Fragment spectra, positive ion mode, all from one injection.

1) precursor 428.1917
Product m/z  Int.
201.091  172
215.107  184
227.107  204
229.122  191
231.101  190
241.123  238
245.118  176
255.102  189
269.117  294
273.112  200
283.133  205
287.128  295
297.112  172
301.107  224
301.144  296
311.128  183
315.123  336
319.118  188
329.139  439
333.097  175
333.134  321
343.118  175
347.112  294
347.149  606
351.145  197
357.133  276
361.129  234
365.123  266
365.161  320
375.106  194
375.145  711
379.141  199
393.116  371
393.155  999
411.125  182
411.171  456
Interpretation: Ion C20H30NO9+, likely [M+NH4]+ of C20H26O9; structure open. Retention 282 s.
Fragment ions: 201.091: C13H13O2+ | 215.107: C14H15O2+ | 227.107: C15H15O2+ | 229.122: C15H17O2+ | 231.101: C14H15O3+ | 245.118: C15H17O3+ | 269.117: C17H17O3+ | 283.133: C18H19O3+ | 287.128: C17H19O4+ | 297.112: C18H17O4+ | 301.107: C17H17O5+ | 301.144: C18H21O4+ | 311.128: C19H19O4+ | 315.123: C18H19O5+ | 319.118: C17H19O6+ | 329.139: C19H21O5+ | 333.097: C17H17O7+ | 333.134: C18H21O6+ | 343.118: C19H19O6+ | 347.112: C18H19O7+ | 347.149: C19H23O6+ | 351.145: C18H23O7+ | 357.133: C20H21O6+ | 361.129: C19H21O7+ | 365.123: C18H21O8+ | 365.161: C19H25O7+ | 375.145: C20H23O7+ | 393.155: C20H25O8+

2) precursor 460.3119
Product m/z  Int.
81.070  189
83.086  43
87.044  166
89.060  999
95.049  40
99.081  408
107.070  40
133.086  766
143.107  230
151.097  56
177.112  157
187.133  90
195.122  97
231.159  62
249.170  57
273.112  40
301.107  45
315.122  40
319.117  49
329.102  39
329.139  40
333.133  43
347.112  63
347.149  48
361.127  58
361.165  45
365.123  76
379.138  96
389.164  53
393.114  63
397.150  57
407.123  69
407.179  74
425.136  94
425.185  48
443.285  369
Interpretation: Ion C20H46NO10+, likely [M+NH4]+ of C20H42O10; structure open. Retention 286 s.
Fragment ions: 81.070: C6H9+ | 83.086: C6H11+ | 87.044: C4H7O2+ | 89.060: C4H9O2+ | 95.049: C6H7O+ | 99.081: C6H11O+ | 133.086: C6H13O3+ | 143.107: C8H15O2+ | 151.097: C6H15O4+ | 177.112: C8H17O4+ | 187.133: C10H19O3+ | 195.122: C8H19O5+ | 231.159: C12H23O4+ | 249.170: C12H25O5+ | 443.285: C20H43O10+

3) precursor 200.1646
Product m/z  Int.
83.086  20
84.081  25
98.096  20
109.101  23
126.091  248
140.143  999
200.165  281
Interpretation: The ion is C11H22NO2+. Retention 283 s.
Fragment ions: 126.091: C7H12NO+ | 140.143: C9H18N+ | 200.165: precursor

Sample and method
Source given for the study: Ocean Environmental Samples
Mass spectrometer: Q Exactive
Run details: method: Q Exactive
Project: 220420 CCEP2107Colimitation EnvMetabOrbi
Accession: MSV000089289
